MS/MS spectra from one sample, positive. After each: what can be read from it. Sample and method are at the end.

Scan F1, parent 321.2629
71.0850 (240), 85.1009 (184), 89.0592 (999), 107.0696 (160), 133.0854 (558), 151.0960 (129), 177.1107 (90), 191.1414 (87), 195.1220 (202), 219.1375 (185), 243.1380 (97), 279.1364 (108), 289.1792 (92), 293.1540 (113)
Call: Likely formula C17H36O5 ([M+H]+, ion C17H37O5+). Estimated probability 0.97. Observed at 545 s.
Fragment ions: 195.1220 C8H19O5+ | 151.0960 C6H15O4+ | 107.0696 C4H11O3+ | 85.1009 C6H13+ | 71.0850 C5H11+
Candidates for C17H36O5 [M+H]+, with the chance of each: 2-[2-[2-(2-nonoxyethoxy)ethoxy]ethoxy]ethanol, CCCCCCCCCOCCOCCOCCOCCO (0.36) | not listed (0.64)

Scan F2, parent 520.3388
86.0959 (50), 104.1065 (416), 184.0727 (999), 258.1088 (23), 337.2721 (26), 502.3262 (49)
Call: lysophosphatidylcholine; LPC 18:2; C26H50NO7P; [M+H]+. Observed at 547 s.
Fragment ions: 502.3262 C26H49NO6P+ (loss of H2O) | 184.0727 C5H15NO4P+ | 104.1065 C5H14NO+ | 86.0959 C5H12N+

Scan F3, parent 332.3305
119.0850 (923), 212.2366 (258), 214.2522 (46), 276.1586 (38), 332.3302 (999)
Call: The ion is C23H42N+. Likely class: Benzene and substituted derivatives. Estimated probability 1.00. Observed at 552 s.
Fragment ions: 332.3302 C23H42N+ (precursor) | 214.2522 C14H32N+ | 212.2366 C14H30N+ | 119.0850 C9H11+

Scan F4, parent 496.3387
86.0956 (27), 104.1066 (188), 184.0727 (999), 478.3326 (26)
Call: LPC 16:0, C24H50NO7P, [M+H]+; lysophosphatidylcholine by its class-specific fragments. Observed at 556 s.
Fragment ions: 184.0727 C5H15NO4P+ | 104.1066 C5H14NO+

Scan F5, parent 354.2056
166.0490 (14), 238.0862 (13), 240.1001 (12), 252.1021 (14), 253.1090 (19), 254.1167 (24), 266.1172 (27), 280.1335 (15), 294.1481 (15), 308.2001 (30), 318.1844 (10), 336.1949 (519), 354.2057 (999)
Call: The ion is C22H28NO3+. Estimated probability 1.00. Observed at 560 s.
Fragment ions: 354.2057 C22H28NO3+ (precursor) | 336.1949 C22H26NO2+ (loss of H2O) | 308.2001 C21H26NO+ (loss of CH2O2) | 266.1172 C17H16NO2+ (loss of C5H12O) | 254.1167 C16H16NO2+

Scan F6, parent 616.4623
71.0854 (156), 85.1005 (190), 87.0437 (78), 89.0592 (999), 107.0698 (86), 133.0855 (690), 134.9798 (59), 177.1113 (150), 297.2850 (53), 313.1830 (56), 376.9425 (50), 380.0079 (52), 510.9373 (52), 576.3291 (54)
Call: Likely formula C30H62O11 ([M+NH4]+, ion C30H66NO11+). Likely class: Organooxygen compounds. Estimated probability 0.94. Observed at 564 s.
Fragment ions: 177.1113 C8H17O4+ | 133.0855 C6H13O3+ | 107.0698 C4H11O3+ | 89.0592 C4H9O2+ | 87.0437 C4H7O2+ | 85.1005 C6H13+ | 71.0854 C5H11+
Candidates for C30H62O11 [M+NH4]+, with the chance of each: CCCCCCCCCCOCCOCCOCCOCCOCCOCCOCCOCCOCCOCCO (0.46) | not listed (0.54)

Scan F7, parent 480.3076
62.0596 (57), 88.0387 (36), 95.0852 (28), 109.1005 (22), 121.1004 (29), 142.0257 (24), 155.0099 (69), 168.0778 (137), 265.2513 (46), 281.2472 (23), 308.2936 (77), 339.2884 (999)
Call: Fragments are those of a lysophosphatidylethanolamine. Mass fits LPE 18:1, C23H46NO7P, as [M+H]+. Observed at 565 s.
Fragment ions: 339.2884 C21H39O3+ | 308.2936 C20H38NO+ | 265.2513 C18H33O+ | 168.0778 C5H15NO3P+ | 155.0099 C3H8O5P+ | 62.0596 C2H8NO+

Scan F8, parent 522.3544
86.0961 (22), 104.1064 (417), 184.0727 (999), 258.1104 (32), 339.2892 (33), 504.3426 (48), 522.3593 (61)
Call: lysophosphatidylcholine; LPC 18:1; C26H52NO7P; [M+H]+. The chain is known only by its carbons and double bonds. Observed at 572 s.
Fragment ions: 522.3593 C26H53NO7P+ (precursor) | 504.3426 C26H51NO6P+ (loss of H2O) | 184.0727 C5H15NO4P+ | 104.1064 C5H14NO+

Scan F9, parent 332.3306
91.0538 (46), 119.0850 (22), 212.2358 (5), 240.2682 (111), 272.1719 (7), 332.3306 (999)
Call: The ion is C23H42N+. Estimated probability 1.00. Observed at 573 s.
Fragment ions: 332.3306 C23H42N+ (precursor) | 240.2682 C16H34N+ (loss of C7H8) | 212.2358 C14H30N+ | 119.0850 C9H11+ | 91.0538 C7H7+

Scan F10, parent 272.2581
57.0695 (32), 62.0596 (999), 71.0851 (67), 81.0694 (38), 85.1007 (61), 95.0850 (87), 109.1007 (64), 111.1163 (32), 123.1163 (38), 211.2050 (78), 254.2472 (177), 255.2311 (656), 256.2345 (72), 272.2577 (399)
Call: N-acylethanolamine; NAE 14:0; C16H33NO2; [M+H]+. Observed at 579 s.
Fragment ions: 272.2577 C16H34NO2+ (precursor) | 255.2311 C16H31O2+ (loss of NH3) | 254.2472 C16H32NO+ (loss of H2O) | 211.2050 C14H27O+ (loss of C2H7NO) | 109.1007 C8H13+ | 95.0850 C7H11+ | 85.1007 C6H13+ | 71.0851 C5H11+ | 62.0596 C2H8NO+

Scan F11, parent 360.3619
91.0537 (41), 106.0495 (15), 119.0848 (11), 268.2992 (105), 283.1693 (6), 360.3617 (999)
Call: The ion is C25H46N+. Likely class: Benzene and substituted derivatives. Estimated probability 1.00. Observed at 583 s.
Fragment ions: 360.3617 C25H46N+ (precursor) | 268.2992 C18H38N+ (loss of C7H8) | 119.0848 C9H11+ | 91.0537 C7H7+

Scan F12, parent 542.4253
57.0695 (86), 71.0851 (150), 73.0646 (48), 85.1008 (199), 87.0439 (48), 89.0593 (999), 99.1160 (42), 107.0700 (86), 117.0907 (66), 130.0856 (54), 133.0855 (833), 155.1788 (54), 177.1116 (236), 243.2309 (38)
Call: The ion is C27H60NO9+. Likely class: Organooxygen compounds. Estimated probability 1.00. Observed at 590 s.
Fragment ions: 177.1116 C8H17O4+ | 155.1788 C11H23+ | 133.0855 C6H13O3+ | 117.0907 C6H13O2+ | 107.0700 C4H11O3+ | 99.1160 C7H15+ | 89.0593 C4H9O2+ | 87.0439 C4H7O2+ | 85.1008 C6H13+ | 73.0646 C4H9O+ | 71.0851 C5H11+ | 57.0695 C4H9+

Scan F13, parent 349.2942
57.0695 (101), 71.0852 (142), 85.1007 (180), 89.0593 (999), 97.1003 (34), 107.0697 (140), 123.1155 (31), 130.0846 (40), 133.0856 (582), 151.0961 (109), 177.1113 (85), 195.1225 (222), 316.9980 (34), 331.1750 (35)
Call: Likely formula C19H40O5 ([M+H]+, ion C19H41O5+). Likely class: Organooxygen compounds. Estimated probability 0.96. Observed at 596 s.
Fragment ions: 195.1225 C8H19O5+ | 151.0961 C6H15O4+ | 107.0697 C4H11O3+ | 85.1007 C6H13+ | 71.0852 C5H11+ | 57.0695 C4H9+
Candidates for C19H40O5 [M+H]+, with the chance of each: 2-[2-[2-(2-undecoxyethoxy)ethoxy]ethoxy]ethanol, CCCCCCCCCCCOCCOCCOCCOCCO (0.30) | 2-[2-[2-[2-(3-methyldecoxy)ethoxy]ethoxy]ethoxy]ethanol, CCCCCCCC(C)CCOCCOCCOCCOCCO (0.06) | 2-[2-[2-[2-(2-methyldecoxy)ethoxy]ethoxy]ethoxy]ethanol, CCCCCCCCC(C)COCCOCCOCCOCCO (0.05) | 2-[2-[2-[2-(9-methyldecoxy)ethoxy]ethoxy]ethoxy]ethanol, CC(C)CCCCCCCCOCCOCCOCCOCCO (0.04) | 2-[2-[2-[2-(4-methyldecoxy)ethoxy]ethoxy]ethoxy]ethanol, CCCCCCC(C)CCCOCCOCCOCCOCCO (0.03) | not listed (0.52)

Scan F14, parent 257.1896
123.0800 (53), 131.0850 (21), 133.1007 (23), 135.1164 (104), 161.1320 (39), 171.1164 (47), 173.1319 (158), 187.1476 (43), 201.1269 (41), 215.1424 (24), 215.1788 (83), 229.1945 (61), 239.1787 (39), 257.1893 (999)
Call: The ion is C18H25O+. Estimated probability 1.00. Observed at 599 s.
Fragment ions: 257.1893 C18H25O+ (precursor) | 239.1787 C18H23+ (loss of H2O) | 229.1945 C17H25+ (loss of CO) | 215.1788 C16H23+ (loss of C2H2O) | 215.1424 C15H19O+ (loss of C3H6) | 201.1269 C14H17O+ (loss of C4H8) | 187.1476 C14H19+ (loss of C4H6O) | 173.1319 C13H17+ (loss of C5H8O) | 171.1164 C13H15+ (loss of C5H10O) | 161.1320 C12H17+ (loss of C6H8O) | 135.1164 C10H15+ | 133.1007 C10H13+ | 131.0850 C10H11+ | 123.0800 C8H11O+

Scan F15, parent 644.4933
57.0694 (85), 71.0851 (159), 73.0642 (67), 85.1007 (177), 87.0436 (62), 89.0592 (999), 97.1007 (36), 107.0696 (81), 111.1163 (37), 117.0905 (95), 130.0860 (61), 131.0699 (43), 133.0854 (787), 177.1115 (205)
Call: Likely formula C32H66O11 ([M+NH4]+, ion C32H70NO11+). Likely class: Organooxygen compounds. Estimated probability 0.97. Observed at 609 s.
Fragment ions: 177.1115 C8H17O4+ | 133.0854 C6H13O3+ | 131.0699 C6H11O3+ | 117.0905 C6H13O2+ | 107.0696 C4H11O3+ | 89.0592 C4H9O2+ | 87.0436 C4H7O2+ | 85.1007 C6H13+ | 73.0642 C4H9O+ | 71.0851 C5H11+ | 57.0694 C4H9+
Candidates for C32H66O11 [M+NH4]+, with the chance of each: CCCCCCCCCCCCOCCOCCOCCOCCOCCOCCOCCOCCOCCOCCO (0.53) | not listed (0.47)

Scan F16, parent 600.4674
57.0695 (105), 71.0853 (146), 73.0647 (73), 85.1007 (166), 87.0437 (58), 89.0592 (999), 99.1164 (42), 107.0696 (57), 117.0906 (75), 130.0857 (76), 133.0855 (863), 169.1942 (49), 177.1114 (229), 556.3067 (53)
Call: The ion is C30H66NO10+. Likely class: Organooxygen compounds. Estimated probability 1.00. Observed at 611 s.
Fragment ions: 177.1114 C8H17O4+ | 169.1942 C12H25+ | 133.0855 C6H13O3+ | 117.0906 C6H13O2+ | 107.0696 C4H11O3+ | 99.1164 C7H15+ | 89.0592 C4H9O2+ | 87.0437 C4H7O2+ | 85.1007 C6H13+ | 73.0647 C4H9O+ | 71.0853 C5H11+ | 57.0695 C4H9+

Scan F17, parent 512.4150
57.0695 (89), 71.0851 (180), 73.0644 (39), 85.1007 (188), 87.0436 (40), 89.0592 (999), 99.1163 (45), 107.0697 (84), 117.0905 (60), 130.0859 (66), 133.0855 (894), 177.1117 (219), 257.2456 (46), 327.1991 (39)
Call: The ion is C26H58NO8+. Estimated probability 0.99. Observed at 613 s.
Fragment ions: 257.2456 C16H33O2+ | 177.1117 C8H17O4+ | 133.0855 C6H13O3+ | 117.0905 C6H13O2+ | 107.0697 C4H11O3+ | 99.1163 C7H15+ | 89.0592 C4H9O2+ | 87.0436 C4H7O2+ | 85.1007 C6H13+ | 71.0851 C5H11+ | 57.0695 C4H9+

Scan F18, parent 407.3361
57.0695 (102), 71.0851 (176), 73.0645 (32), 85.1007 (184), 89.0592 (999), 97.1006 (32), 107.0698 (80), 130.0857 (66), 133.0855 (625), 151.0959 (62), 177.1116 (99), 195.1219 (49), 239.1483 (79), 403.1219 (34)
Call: [M+H]+ of Laureth-5 (C22H46O6); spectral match. CCCCCCCCCCCCOCCOCCOCCOCCOCCO The spectrum does not place double bonds or branches. (Organic oxygen compounds / Organooxygen compounds). Observed at 616 s.
Fragment ions: 239.1483 C10H23O6+ | 195.1219 C8H19O5+ | 151.0959 C6H15O4+ | 97.1006 C7H13+ | 85.1007 C6H13+ | 73.0645 C4H9O+ | 71.0851 C5H11+ | 57.0695 C4H9+

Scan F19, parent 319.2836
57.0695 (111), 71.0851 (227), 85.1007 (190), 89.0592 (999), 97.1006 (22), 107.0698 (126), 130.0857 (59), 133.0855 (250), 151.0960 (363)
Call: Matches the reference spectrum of Triethylene Glycol Monododecyl Ether. Formula C18H38O4, ion [M+H]+, structure CCCCCCCCCCCCOCCOCCOCCO. Chain isomers are possible. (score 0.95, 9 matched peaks). Observed at 618 s.
Fragment ions: 151.0960 C6H15O4+ | 107.0698 C4H11O3+ | 97.1006 C7H13+ | 85.1007 C6H13+ | 71.0851 C5H11+ | 57.0695 C4H9+

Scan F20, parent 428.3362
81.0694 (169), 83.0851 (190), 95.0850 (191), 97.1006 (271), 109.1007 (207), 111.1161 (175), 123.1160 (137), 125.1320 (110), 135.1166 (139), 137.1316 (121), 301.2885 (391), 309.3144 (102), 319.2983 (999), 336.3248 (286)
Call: The ion is C24H46NO5+. Estimated probability 0.96. Observed at 620 s.
Fragment ions: 336.3248 C22H42NO+ (loss of C2H4O4) | 319.2983 C22H39O+ | 309.3144 C21H41O+ | 301.2885 C22H37+ | 137.1316 C10H17+ | 135.1166 C10H15+ | 125.1320 C9H17+ | 123.1160 C9H15+ | 111.1161 C8H15+ | 109.1007 C8H13+ | 97.1006 C7H13+ | 95.0850 C7H11+ | 83.0851 C6H11+ | 81.0694 C6H9+

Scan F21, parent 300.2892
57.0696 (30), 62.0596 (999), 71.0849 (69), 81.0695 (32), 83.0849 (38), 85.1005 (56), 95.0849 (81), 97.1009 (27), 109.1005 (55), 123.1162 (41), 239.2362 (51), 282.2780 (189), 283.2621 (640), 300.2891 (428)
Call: Level 2: Palmitoylethanolamide | C18H37NO2 | [M+H]+ | CCCCCCCCCCCCCCCC(=O)NCCO In shorthand, NAE 16:0. Chain isomers are possible. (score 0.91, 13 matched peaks). Observed at 622 s.
Fragment ions: 300.2891 C18H38NO2+ (precursor) | 283.2621 C18H35O2+ (loss of NH3) | 282.2780 C18H36NO+ (loss of H2O) | 123.1162 C9H15+ | 109.1005 C8H13+ | 97.1009 C7H13+ | 95.0849 C7H11+ | 85.1005 C6H13+ | 83.0849 C6H11+ | 81.0695 C6H9+ | 71.0849 C5H11+ | 62.0596 C2H8NO+ | 57.0696 C4H9+

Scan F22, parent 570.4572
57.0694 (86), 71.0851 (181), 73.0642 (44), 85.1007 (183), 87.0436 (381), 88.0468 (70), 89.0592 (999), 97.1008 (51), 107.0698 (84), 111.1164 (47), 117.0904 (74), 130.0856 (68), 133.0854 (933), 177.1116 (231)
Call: The ion is C29H64NO9+. Likely class: Organooxygen compounds. Estimated probability 1.00. Observed at 632 s.
Fragment ions: 177.1116 C8H17O4+ | 133.0854 C6H13O3+ | 117.0904 C6H13O2+ | 111.1164 C8H15+ | 107.0698 C4H11O3+ | 97.1008 C7H13+ | 89.0592 C4H9O2+ | 87.0436 C4H7O2+ | 85.1007 C6H13+ | 73.0642 C4H9O+ | 71.0851 C5H11+ | 57.0694 C4H9+

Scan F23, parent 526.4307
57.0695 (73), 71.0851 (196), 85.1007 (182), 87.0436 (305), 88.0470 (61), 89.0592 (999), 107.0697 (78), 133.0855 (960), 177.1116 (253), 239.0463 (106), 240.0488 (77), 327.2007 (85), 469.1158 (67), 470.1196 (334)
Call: Likely formula C27H56O8 ([M+NH4]+, ion C27H60NO8+). Likely class: Organooxygen compounds. Estimated probability 0.93. Observed at 633 s.
Fragment ions: 327.2007 C14H31O8+ | 107.0697 C4H11O3+ | 87.0436 C4H7O2+ | 85.1007 C6H13+ | 71.0851 C5H11+ | 57.0695 C4H9+
Candidates for C27H56O8 [M+NH4]+, with the chance of each: CCCCCCCCCCCCCOCCOCCOCCOCCOCCOCCOCCO (0.19) | CCCCCCCCCCCC(C)OCCOCCOCCOCCOCCOCCOCCO (in silico) (0.10) | not listed (0.71)

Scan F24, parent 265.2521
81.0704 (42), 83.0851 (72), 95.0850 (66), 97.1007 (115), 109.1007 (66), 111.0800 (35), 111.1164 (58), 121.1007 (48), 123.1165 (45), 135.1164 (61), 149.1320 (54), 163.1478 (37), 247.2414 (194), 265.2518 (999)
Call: The ion is C18H33O+. Likely class: Fatty Acyls. Estimated probability 1.00. Observed at 645 s.
Fragment ions: 265.2518 C18H33O+ (precursor) | 247.2414 C18H31+ (loss of H2O) | 163.1478 C12H19+ | 149.1320 C11H17+ | 135.1164 C10H15+ | 123.1165 C9H15+ | 121.1007 C9H13+ | 111.1164 C8H15+ | 111.0800 C7H11O+ | 109.1007 C8H13+ | 97.1007 C7H13+ | 95.0850 C7H11+ | 83.0851 C6H11+ | 81.0704 C6H9+

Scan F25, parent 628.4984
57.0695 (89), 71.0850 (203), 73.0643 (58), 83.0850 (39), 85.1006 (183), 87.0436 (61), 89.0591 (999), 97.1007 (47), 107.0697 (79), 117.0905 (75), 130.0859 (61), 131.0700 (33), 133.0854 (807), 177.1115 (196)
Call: The ion is C32H70NO10+. Likely class: Organooxygen compounds. Estimated probability 0.99. Observed at 647 s.
Fragment ions: 177.1115 C8H17O4+ | 133.0854 C6H13O3+ | 117.0905 C6H13O2+ | 107.0697 C4H11O3+ | 97.1007 C7H13+ | 89.0591 C4H9O2+ | 87.0436 C4H7O2+ | 85.1006 C6H13+ | 73.0643 C4H9O+ | 71.0850 C5H11+ | 57.0695 C4H9+

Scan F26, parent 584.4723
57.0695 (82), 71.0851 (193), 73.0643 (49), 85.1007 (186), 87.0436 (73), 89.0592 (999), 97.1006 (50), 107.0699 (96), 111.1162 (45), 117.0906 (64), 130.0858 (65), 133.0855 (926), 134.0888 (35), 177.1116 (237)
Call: The ion is C30H66NO9+. Likely class: Organooxygen compounds. Estimated probability 1.00. Observed at 649 s.
Fragment ions: 177.1116 C8H17O4+ | 133.0855 C6H13O3+ | 117.0906 C6H13O2+ | 111.1162 C8H15+ | 107.0699 C4H11O3+ | 97.1006 C7H13+ | 89.0592 C4H9O2+ | 87.0436 C4H7O2+ | 85.1007 C6H13+ | 73.0643 C4H9O+ | 71.0851 C5H11+ | 57.0695 C4H9+

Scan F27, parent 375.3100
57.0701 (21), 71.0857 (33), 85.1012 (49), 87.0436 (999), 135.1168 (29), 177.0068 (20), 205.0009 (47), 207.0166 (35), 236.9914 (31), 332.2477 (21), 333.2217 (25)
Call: Likely formula C21H42O5 ([M+H]+, ion C21H43O5+). Estimated probability 0.95. Observed at 650 s.
Fragment ions: 87.0436 C4H7O2+ | 85.1012 C6H13+
Candidates for C21H42O5 [M+H]+, with the chance of each: 2-[2-(2-tridecoxyethoxy)ethoxy]ethyl acetate, CCCCCCCCCCCCCOCCOCCOCCOC(C)=O (0.28) | nonyl 4-[2-(2-butoxyethoxy)ethoxy]butanoate, CCCCCCCCCOC(=O)CCCOCCOCCOCCCC (0.03) | not listed (0.69)

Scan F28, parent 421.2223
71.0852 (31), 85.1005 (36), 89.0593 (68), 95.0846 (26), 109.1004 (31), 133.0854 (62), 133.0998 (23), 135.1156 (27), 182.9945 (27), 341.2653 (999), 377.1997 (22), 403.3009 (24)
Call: Likely formula C18H38O7S ([M+Na]+, ion C18H38NaO7S+). Likely class: Organic sulfuric acids and derivatives. Estimated probability 0.92. Observed at 655 s.
Fragment ions: 341.2653 C18H38NaO4+ (loss of SO3) | 133.0854 C6H13O3+ | 89.0593 C4H9O2+
Candidates for C18H38O7S [M+Na]+, with the chance of each: 2-[2-(2-dodecoxyethoxy)ethoxy]ethyl hydrogen sulfate, CCCCCCCCCCCCOCCOCCOCCOS(=O)(=O)O (0.28) | not listed (0.72)

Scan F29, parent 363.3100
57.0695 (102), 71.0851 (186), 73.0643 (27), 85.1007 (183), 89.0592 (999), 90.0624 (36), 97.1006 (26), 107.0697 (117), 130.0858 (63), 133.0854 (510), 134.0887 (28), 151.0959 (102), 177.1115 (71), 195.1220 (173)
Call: Level 3: C20H42O5 | [M+H]+ | 3,6,9,12-Tetraoxatetracosan-1-ol or isomer | CCCCCCCCCCCCOCCOCCOCCOCCO Chain isomers are possible. Observed at 658 s.
Fragment ions: 195.1220 C8H19O5+ | 151.0959 C6H15O4+ | 107.0697 C4H11O3+ | 97.1006 C7H13+ | 85.1007 C6H13+ | 73.0643 C4H9O+ | 71.0851 C5H11+ | 57.0695 C4H9+

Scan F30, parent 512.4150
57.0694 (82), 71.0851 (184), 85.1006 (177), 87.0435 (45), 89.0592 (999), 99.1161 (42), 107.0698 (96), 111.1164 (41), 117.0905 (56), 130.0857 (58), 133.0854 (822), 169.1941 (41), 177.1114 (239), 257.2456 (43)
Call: The ion is C26H58NO8+. Likely class: Organooxygen compounds. Estimated probability 0.99. Observed at 665 s.
Fragment ions: 257.2456 C16H33O2+ | 177.1114 C8H17O4+ | 169.1941 C12H25+ | 133.0854 C6H13O3+ | 117.0905 C6H13O2+ | 111.1164 C8H15+ | 107.0698 C4H11O3+ | 99.1161 C7H15+ | 89.0592 C4H9O2+ | 87.0435 C4H7O2+ | 85.1006 C6H13+ | 71.0851 C5H11+ | 57.0694 C4H9+

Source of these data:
Source given for the study: environmental samples
Instrument: Q Exactive
Material: deep seawater dissolved organic matter
Setting: California Current Ecosystem, deep water (>500 m)
Title: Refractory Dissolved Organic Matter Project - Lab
Keywords: dissolved organic matter
Accession: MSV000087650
